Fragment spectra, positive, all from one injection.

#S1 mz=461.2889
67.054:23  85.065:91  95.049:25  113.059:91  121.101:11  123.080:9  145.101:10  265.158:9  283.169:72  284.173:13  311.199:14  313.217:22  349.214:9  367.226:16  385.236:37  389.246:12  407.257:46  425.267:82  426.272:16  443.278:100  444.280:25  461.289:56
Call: The ion is C27H41O6+. Confidence 1.00. tR 5.1 min.
Assigned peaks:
- 67.054: C5H7+
- 85.065: C5H9O+
- 95.049: C6H7O+
- 113.059: C6H9O2+
- 121.101: C9H13+
- 123.080: C8H11O+
- 145.101: C11H13+
- 283.169: C19H23O2+
- 311.199: C21H27O2+
- 313.217: C21H29O2+
- 349.214: C24H29O2+
- 367.226: C24H31O3+
- 385.236: C24H33O4+
- 389.246: C27H33O2+
- 407.257: C27H35O3+
- 425.267: C27H37O4+
- 443.278: C27H39O5+
- 461.289: C27H41O6+ precursor

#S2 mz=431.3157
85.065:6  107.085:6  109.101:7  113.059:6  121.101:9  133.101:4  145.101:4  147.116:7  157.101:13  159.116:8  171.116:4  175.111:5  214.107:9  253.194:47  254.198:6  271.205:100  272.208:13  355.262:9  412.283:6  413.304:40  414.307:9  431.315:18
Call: Likely formula C27H42O4 ([M+H]+, ion C27H43O4+). Class: Steroids and steroid derivatives. Confidence 0.99. tR 5.2 min.
Assigned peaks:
- 85.065: C5H9O+
- 107.085: C8H11+
- 109.101: C8H13+
- 113.059: C6H9O2+
- 121.101: C9H13+
- 147.116: C11H15+
- 157.101: C12H13+
- 159.116: C12H15+
- 171.116: C13H15+
- 175.111: C12H15O+
- 253.194: C19H25+
- 271.205: C19H27O+
- 355.262: C24H35O2+
- 413.304: C27H41O3+
- 431.315: C27H43O4+ precursor

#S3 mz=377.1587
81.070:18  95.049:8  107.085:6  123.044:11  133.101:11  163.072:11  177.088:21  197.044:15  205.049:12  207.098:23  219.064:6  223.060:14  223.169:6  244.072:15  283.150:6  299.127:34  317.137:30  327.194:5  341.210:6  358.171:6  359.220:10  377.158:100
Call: The ion is C20H25O7+. Confidence 0.99. tR 5.0 min.
Assigned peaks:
- 81.070: C6H9+
- 95.049: C6H7O+
- 107.085: C8H11+
- 123.044: C7H7O2+
- 133.101: C10H13+
- 197.044: C9H9O5+
- 205.049: C11H9O4+
- 219.064: C12H11O4+
- 223.060: C11H11O5+
- 244.072: C14H12O4+•
- 299.127: C18H19O4+
- 317.137: C18H21O5+
- 377.158: C20H25O7+ precursor

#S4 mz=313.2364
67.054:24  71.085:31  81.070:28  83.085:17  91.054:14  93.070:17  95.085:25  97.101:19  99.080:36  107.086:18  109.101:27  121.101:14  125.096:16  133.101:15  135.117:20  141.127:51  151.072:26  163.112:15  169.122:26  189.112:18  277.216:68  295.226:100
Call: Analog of FA 18:2;O; mass difference +15.9949, +O. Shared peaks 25, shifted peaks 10. Formula C18H32O4, [M+H]+. The formula is firmer than the structure. tR 5.0 min.
Assigned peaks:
- 67.054: C5H7+
- 71.085: C5H11+
- 81.070: C6H9+
- 83.085: C6H11+
- 91.054: C7H7+
- 93.070: C7H9+
- 95.085: C7H11+
- 97.101: C7H13+
- 99.080: C6H11O+
- 107.086: C8H11+
- 109.101: C8H13+
- 121.101: C9H13+
- 125.096: C8H13O+
- 133.101: C10H13+
- 135.117: C10H15+
- 163.112: C11H15O+
- 169.122: C10H17O2+
- 277.216: C18H29O2+
- 295.226: C18H31O3+

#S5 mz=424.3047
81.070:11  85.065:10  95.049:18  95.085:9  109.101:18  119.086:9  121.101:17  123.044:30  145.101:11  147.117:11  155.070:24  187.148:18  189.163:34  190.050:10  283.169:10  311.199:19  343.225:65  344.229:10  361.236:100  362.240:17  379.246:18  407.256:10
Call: Likely formula C24H38O5 ([M+NH4]+, ion C24H42NO5+). Class: Prenol lipids. Confidence 0.96. tR 4.8 min.
Assigned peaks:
- 81.070: C6H9+
- 85.065: C5H9O+
- 95.049: C6H7O+
- 95.085: C7H11+
- 109.101: C8H13+
- 119.086: C9H11+
- 121.101: C9H13+
- 123.044: C7H7O2+
- 145.101: C11H13+
- 147.117: C11H15+
- 155.070: C8H11O3+
- 187.148: C14H19+
- 189.163: C14H21+
- 190.050: C10H8NO3+
- 311.199: C21H27O2+
- 343.225: C22H31O3+
- 361.236: C22H33O4+
- 379.246: C22H35O5+

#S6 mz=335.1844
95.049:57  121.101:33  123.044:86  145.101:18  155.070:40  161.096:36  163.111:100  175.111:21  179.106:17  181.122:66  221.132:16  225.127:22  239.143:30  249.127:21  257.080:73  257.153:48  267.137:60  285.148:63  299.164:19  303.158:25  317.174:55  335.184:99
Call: Likely formula C19H26O5 ([M+H]+, ion C19H27O5+). Confidence 0.95. tR 4.8 min.
Assigned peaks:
- 95.049: C6H7O+
- 121.101: C9H13+
- 123.044: C7H7O2+
- 145.101: C11H13+
- 155.070: C8H11O3+
- 161.096: C11H13O+
- 163.111: C11H15O+
- 175.111: C12H15O+
- 179.106: C11H15O2+
- 181.122: C11H17O2+
- 221.132: C17H17+
- 225.127: C16H17O+
- 239.143: C17H19O+
- 249.127: C18H17O+
- 257.153: C17H21O2+
- 267.137: C18H19O2+
- 285.148: C18H21O3+
- 299.164: C19H23O3+
- 303.158: C18H23O4+
- 317.174: C19H25O4+
- 335.184: C19H27O5+ precursor
Ranked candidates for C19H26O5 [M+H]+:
- Methyl nortricycloalternarate, COC(=O)CCC(C)C1=CCC2(C)OC3=C(CC12)C(=O)CCC3O 0.06
- COC1CCC(=O)C2=C1OC1(C)CC=C(C(C)CCC(=O)O)C1C2 (in silico) 0.04
- none of these 0.90

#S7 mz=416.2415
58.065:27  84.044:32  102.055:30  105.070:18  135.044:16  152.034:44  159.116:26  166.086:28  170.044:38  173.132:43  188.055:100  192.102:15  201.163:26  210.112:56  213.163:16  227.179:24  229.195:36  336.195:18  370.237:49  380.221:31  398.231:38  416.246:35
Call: Likely formula C24H33NO5 ([M+H]+, ion C24H34NO5+). Confidence 0.99. tR 4.9 min.
Assigned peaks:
- 58.065: C3H8N+
- 84.044: C4H6NO+
- 102.055: C4H8NO2+
- 105.070: C8H9+
- 135.044: C8H7O2+
- 152.034: C7H6NO3+
- 159.116: C12H15+
- 166.086: C9H12NO2+
- 170.044: C7H8NO4+
- 173.132: C13H17+
- 188.055: C7H10NO5+
- 192.102: C11H14NO2+
- 201.163: C15H21+
- 210.112: C11H16NO3+
- 213.163: C16H21+
- 227.179: C17H23+
- 229.195: C17H25+
- 336.195: C22H26NO2+
- 370.237: C23H32NO3+
- 380.221: C24H30NO3+
- 398.231: C24H32NO4+
- 416.246: C24H34NO5+ precursor

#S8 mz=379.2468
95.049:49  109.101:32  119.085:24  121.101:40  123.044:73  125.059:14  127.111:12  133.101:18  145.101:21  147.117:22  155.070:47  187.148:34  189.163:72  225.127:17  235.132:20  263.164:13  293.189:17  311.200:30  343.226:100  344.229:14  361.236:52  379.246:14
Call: The ion is C22H35O5+. Confidence 1.00. tR 4.8 min.
Assigned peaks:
- 95.049: C6H7O+
- 109.101: C8H13+
- 119.085: C9H11+
- 121.101: C9H13+
- 123.044: C7H7O2+
- 125.059: C7H9O2+
- 127.111: C8H15O+
- 133.101: C10H13+
- 145.101: C11H13+
- 147.117: C11H15+
- 155.070: C8H11O3+
- 187.148: C14H19+
- 189.163: C14H21+
- 235.132: C14H19O3+
- 263.164: C16H23O3+
- 293.189: C21H25O+
- 311.200: C21H27O2+
- 343.226: C22H31O3+
- 361.236: C22H33O4+
- 379.246: C22H35O5+ precursor

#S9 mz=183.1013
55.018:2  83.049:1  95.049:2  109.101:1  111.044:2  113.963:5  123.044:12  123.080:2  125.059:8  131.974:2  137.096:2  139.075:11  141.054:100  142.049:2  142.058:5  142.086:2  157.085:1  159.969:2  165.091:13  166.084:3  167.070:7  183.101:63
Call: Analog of 2-Methyl-5-(prop-1-en-2-yl)cyclohex-3-enone (C=C(C)C1C=CC(C)C(=O)C1); mass difference +31.9898, +O2. 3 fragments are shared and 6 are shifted. That gives C10H14O3 ([M+H]+). Reads as two more oxygens. The formula is firmer than the structure. tR 5.0 min.
Assigned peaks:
- 95.049: C6H7O+
- 109.101: C8H13+
- 123.044: C7H7O2+
- 123.080: C8H11O+
- 125.059: C7H9O2+
- 139.075: C8H11O2+
- 141.054: C7H9O3+
- 165.091: C10H13O2+
- 183.101: C10H15O3+ precursor

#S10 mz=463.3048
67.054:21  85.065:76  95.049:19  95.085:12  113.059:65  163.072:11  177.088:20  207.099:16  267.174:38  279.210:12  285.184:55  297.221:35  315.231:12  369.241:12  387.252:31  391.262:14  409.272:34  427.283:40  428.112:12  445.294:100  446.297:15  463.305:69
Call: The ion is C27H43O6+. Class: Steroids and steroid derivatives. Confidence 1.00. tR 5.1 min.
Assigned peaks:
- 67.054: C5H7+
- 85.065: C5H9O+
- 95.049: C6H7O+
- 95.085: C7H11+
- 113.059: C6H9O2+
- 285.184: C19H25O2+
- 297.221: C21H29O+
- 315.231: C21H31O2+
- 369.241: C24H33O3+
- 387.252: C24H35O4+
- 391.262: C27H35O2+
- 409.272: C27H37O3+
- 427.283: C27H39O4+
- 445.294: C27H41O5+
- 463.305: C27H43O6+ precursor

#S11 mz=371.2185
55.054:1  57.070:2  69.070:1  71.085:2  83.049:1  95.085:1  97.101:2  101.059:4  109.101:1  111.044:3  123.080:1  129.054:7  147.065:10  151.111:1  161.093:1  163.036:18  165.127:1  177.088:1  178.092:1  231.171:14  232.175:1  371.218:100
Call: Likely formula C21H32O4 ([M+Na]+, ion C21H32NaO4+). Confidence 0.94. tR 4.8 min.
Assigned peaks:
- 55.054: C4H7+
- 57.070: C4H9+
- 69.070: C5H9+
- 71.085: C5H11+
- 83.049: C5H7O+
- 95.085: C7H11+
- 97.101: C7H13+
- 101.059: C5H9O2+
- 109.101: C8H13+
- 111.044: C6H7O2+
- 123.080: C8H11O+
- 129.054: C6H9O3+
- 147.065: C6H11O4+
- 151.111: C10H15O+
- 163.036: C7H8NaO3+
- 177.088: C9H14NaO2+
- 231.171: C14H24NaO+
- 371.218: C21H32NaO4+ precursor

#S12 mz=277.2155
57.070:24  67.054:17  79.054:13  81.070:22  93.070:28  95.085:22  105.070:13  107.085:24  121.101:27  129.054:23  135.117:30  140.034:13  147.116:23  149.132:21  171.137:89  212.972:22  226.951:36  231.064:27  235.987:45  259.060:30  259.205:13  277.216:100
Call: The ion is C18H29O2+. Confidence 1.00. tR 5.1 min.
Assigned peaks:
- 57.070: C4H9+
- 67.054: C5H7+
- 79.054: C6H7+
- 81.070: C6H9+
- 93.070: C7H9+
- 95.085: C7H11+
- 105.070: C8H9+
- 107.085: C8H11+
- 121.101: C9H13+
- 135.117: C10H15+
- 147.116: C11H15+
- 149.132: C11H17+
- 171.137: C10H19O2+
- 259.205: C18H27O+
- 277.216: C18H29O2+ precursor

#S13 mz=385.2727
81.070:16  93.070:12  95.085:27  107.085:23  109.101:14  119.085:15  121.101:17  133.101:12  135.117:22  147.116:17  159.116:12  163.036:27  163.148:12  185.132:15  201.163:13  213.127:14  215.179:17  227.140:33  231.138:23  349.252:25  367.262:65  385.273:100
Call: The ion is C25H37O3+. Confidence 1.00. tR 4.9 min.
Assigned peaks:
- 81.070: C6H9+
- 93.070: C7H9+
- 95.085: C7H11+
- 107.085: C8H11+
- 109.101: C8H13+
- 119.085: C9H11+
- 121.101: C9H13+
- 133.101: C10H13+
- 135.117: C10H15+
- 147.116: C11H15+
- 159.116: C12H15+
- 163.148: C12H19+
- 185.132: C14H17+
- 201.163: C15H21+
- 213.127: C15H17O+
- 215.179: C16H23+
- 231.138: C15H19O2+
- 349.252: C25H33O+
- 367.262: C25H35O2+
- 385.273: C25H37O3+ precursor

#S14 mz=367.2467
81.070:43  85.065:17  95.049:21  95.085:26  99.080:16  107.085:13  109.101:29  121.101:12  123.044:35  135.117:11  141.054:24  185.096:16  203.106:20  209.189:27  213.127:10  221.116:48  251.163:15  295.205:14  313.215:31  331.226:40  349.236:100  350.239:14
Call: The ion is C21H35O5+. Class: Prenol lipids. Confidence 1.00. tR 4.8 min.
Assigned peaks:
- 81.070: C6H9+
- 85.065: C5H9O+
- 95.049: C6H7O+
- 95.085: C7H11+
- 99.080: C6H11O+
- 107.085: C8H11+
- 109.101: C8H13+
- 121.101: C9H13+
- 123.044: C7H7O2+
- 135.117: C10H15+
- 141.054: C7H9O3+
- 185.096: C13H13O+
- 209.189: C14H25O+
- 221.116: C13H17O3+
- 251.163: C15H23O3+
- 295.205: C21H27O+
- 313.215: C21H29O2+
- 331.226: C21H31O3+
- 349.236: C21H33O4+

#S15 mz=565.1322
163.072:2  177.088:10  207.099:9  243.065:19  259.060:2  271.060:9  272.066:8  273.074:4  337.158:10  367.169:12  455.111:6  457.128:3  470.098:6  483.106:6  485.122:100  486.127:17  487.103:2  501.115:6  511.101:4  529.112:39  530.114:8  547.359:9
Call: Likely formula C29H24O12 ([M+H]+, ion C29H25O12+). Confidence 0.97. tR 5.2 min.
Assigned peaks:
- 243.065: C14H11O4+
- 271.060: C15H11O5+
- 337.158: C25H21O+
- 455.111: C27H19O7+
- 483.106: C28H19O8+
- 485.122: C28H21O8+
- 511.101: C29H19O9+
- 529.112: C29H21O10+
Ranked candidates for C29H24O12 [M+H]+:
- COc1cc(O)c(C(=O)O)c(-c2c(C)cc(O)c(O)c2-c2c(O)c(O)cc(C)c2-c2cc(O)cc(O)c2C(=O)O)c1 (in silico) 0.13
- none of these 0.87

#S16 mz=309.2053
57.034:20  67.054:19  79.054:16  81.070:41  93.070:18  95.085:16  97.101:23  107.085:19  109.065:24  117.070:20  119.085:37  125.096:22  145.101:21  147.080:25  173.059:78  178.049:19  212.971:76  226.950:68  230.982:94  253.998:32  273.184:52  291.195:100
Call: The ion is C18H29O4+. Confidence 1.00. tR 5.1 min.
Assigned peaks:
- 57.034: C3H5O+
- 67.054: C5H7+
- 79.054: C6H7+
- 81.070: C6H9+
- 93.070: C7H9+
- 95.085: C7H11+
- 97.101: C7H13+
- 107.085: C8H11+
- 109.065: C7H9O+
- 117.070: C9H9+
- 119.085: C9H11+
- 125.096: C8H13O+
- 145.101: C11H13+
- 147.080: C10H11O+
- 273.184: C18H25O2+
- 291.195: C18H27O3+

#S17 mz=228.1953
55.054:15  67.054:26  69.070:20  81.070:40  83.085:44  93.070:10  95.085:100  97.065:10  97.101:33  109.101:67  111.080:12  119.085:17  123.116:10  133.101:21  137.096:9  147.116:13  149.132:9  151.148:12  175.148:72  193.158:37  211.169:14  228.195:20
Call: The ion is C13H26NO2+. Confidence 1.00. tR 4.9 min.
Assigned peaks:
- 55.054: C4H7+
- 67.054: C5H7+
- 69.070: C5H9+
- 81.070: C6H9+
- 83.085: C6H11+
- 93.070: C7H9+
- 95.085: C7H11+
- 97.065: C6H9O+
- 97.101: C7H13+
- 109.101: C8H13+
- 111.080: C7H11O+
- 119.085: C9H11+
- 123.116: C9H15+
- 133.101: C10H13+
- 147.116: C11H15+
- 149.132: C11H17+
- 151.148: C11H19+
- 175.148: C13H19+
- 193.158: C13H21O+
- 211.169: C13H23O2+
- 228.195: C13H26NO2+ precursor

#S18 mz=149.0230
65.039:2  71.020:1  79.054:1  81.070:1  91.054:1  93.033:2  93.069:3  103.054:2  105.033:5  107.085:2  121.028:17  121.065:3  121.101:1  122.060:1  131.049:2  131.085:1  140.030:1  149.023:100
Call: The ion is C8H5O3+. May be an in-source fragment. Confidence 1.00. tR 5.2 min.
Assigned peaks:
- 65.039: C5H5+
- 93.033: C6H5O+
- 105.033: C7H5O+
- 121.028: C7H5O2+
- 149.023: C8H5O3+ precursor

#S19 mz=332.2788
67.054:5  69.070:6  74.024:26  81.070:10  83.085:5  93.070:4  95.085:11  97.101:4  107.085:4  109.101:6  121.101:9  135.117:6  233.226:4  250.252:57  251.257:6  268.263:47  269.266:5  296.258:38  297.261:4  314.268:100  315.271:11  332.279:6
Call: Likely formula C18H37NO4 ([M+H]+, ion C18H38NO4+). Class: Fatty Acyls. Confidence 1.00. tR 4.9 min.
Assigned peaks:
- 67.054: C5H7+
- 69.070: C5H9+
- 74.024: C2H4NO2+
- 81.070: C6H9+
- 83.085: C6H11+
- 93.070: C7H9+
- 95.085: C7H11+
- 107.085: C8H11+
- 109.101: C8H13+
- 121.101: C9H13+
- 135.117: C10H15+
- 250.252: C17H32N+
- 268.263: C17H34NO+
- 296.258: C18H34NO2+
- 314.268: C18H36NO3+
- 332.279: C18H38NO4+ precursor
Ranked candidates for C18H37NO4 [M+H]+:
- Simplifungin, CCCCCCC(O)CCCCCCCCC(O)C(N)C(=O)O 0.10
- CCCCCCCCCCCCCC(O)CC(O)C(N)C(=O)O (in silico) 0.03
- none of these 0.87

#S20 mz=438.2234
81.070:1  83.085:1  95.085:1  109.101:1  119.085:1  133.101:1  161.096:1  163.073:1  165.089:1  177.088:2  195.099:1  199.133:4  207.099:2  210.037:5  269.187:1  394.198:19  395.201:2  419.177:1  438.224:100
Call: Likely formula C24H33NO5 ([M+Na]+, ion C24H33NNaO5+). Confidence 0.98. tR 4.9 min.
Assigned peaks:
- 109.101: C8H13+
- 119.085: C9H11+
- 133.101: C10H13+
- 161.096: C11H13O+
- 163.073: C8H12NaO2+
- 165.089: C8H14NaO2+
- 177.088: C9H14NaO2+
- 199.133: C11H19O3+
- 207.099: C10H16NaO3+
- 210.037: C7H9NNaO5+
- 269.187: C17H26NaO+
- 394.198: C22H29NNaO4+
- 438.224: C24H33NNaO5+ precursor

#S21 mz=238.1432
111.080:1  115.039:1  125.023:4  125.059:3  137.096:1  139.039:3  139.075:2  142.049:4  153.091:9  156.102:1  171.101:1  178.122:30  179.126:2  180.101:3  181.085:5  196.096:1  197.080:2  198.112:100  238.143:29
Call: The ion is C13H20NO3+. Confidence 1.00. tR 4.9 min.
Assigned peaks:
- 153.091: C9H13O2+
- 178.122: C11H16NO+
- 181.085: C10H13O3+
- 198.112: C10H16NO3+
- 238.143: C13H20NO3+ precursor

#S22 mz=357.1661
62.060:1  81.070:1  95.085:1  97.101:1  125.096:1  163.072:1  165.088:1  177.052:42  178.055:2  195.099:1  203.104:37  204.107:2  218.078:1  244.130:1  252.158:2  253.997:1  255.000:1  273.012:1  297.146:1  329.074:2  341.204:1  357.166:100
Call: Likely formula C19H26O5 ([M+Na]+, ion C19H26NaO5+). Confidence 0.92. tR 4.8 min.
Assigned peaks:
- 177.052: C8H10NaO3+
- 203.104: C11H16NaO2+
- 357.166: C19H26NaO5+ precursor

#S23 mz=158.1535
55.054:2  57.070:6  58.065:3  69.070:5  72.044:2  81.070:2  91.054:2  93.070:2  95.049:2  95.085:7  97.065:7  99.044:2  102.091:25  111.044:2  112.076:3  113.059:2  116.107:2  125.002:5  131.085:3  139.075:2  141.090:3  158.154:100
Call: Likely formula C9H19NO ([M+H]+, ion C9H20NO+). Confidence 0.91. tR 5.0 min.
Assigned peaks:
- 55.054: C4H7+
- 57.070: C4H9+
- 58.065: C3H8N+
- 69.070: C5H9+
- 72.044: C3H6NO+
- 81.070: C6H9+
- 95.085: C7H11+
- 102.091: C5H12NO+
- 116.107: C6H14NO+
- 158.154: C9H20NO+ precursor

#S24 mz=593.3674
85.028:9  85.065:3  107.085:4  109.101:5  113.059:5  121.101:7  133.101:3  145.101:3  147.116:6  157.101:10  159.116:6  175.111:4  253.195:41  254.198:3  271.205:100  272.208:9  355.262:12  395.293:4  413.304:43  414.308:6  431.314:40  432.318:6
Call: Likely formula C33H52O9 ([M+H]+, ion C33H53O9+). Class: Steroids and steroid derivatives. Confidence 0.94. tR 5.2 min.
Assigned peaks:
- 85.028: C4H5O2+
- 107.085: C8H11+
- 109.101: C8H13+
- 113.059: C6H9O2+
- 121.101: C9H13+
- 147.116: C11H15+
- 157.101: C12H13+
- 159.116: C12H15+
- 175.111: C12H15O+
- 253.195: C19H25+
- 271.205: C19H27O+
- 355.262: C24H35O2+
- 413.304: C27H41O3+
- 431.314: C27H43O4+

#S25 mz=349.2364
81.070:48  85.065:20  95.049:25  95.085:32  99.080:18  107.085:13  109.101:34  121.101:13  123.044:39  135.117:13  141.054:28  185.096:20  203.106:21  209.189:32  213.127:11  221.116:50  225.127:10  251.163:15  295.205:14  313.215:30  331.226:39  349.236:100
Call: The ion is C21H33O4+. Class: Prenol lipids. Confidence 1.00. tR 4.8 min.
Assigned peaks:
- 81.070: C6H9+
- 85.065: C5H9O+
- 95.049: C6H7O+
- 95.085: C7H11+
- 99.080: C6H11O+
- 107.085: C8H11+
- 109.101: C8H13+
- 121.101: C9H13+
- 123.044: C7H7O2+
- 135.117: C10H15+
- 141.054: C7H9O3+
- 185.096: C13H13O+
- 203.106: C13H15O2+
- 209.189: C14H25O+
- 221.116: C13H17O3+
- 251.163: C15H23O3+
- 295.205: C21H27O+
- 313.215: C21H29O2+
- 331.226: C21H31O3+
- 349.236: C21H33O4+ precursor

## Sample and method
Instrument: Q Exactive
Study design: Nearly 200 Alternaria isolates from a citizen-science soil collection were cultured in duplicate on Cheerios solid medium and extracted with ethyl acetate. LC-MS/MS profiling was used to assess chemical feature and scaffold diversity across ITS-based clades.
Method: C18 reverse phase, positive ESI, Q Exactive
Run type: blank
Data set: Chemical and Genetic Fungal Diversity
Keywords: LCMS, ALTERNARIA
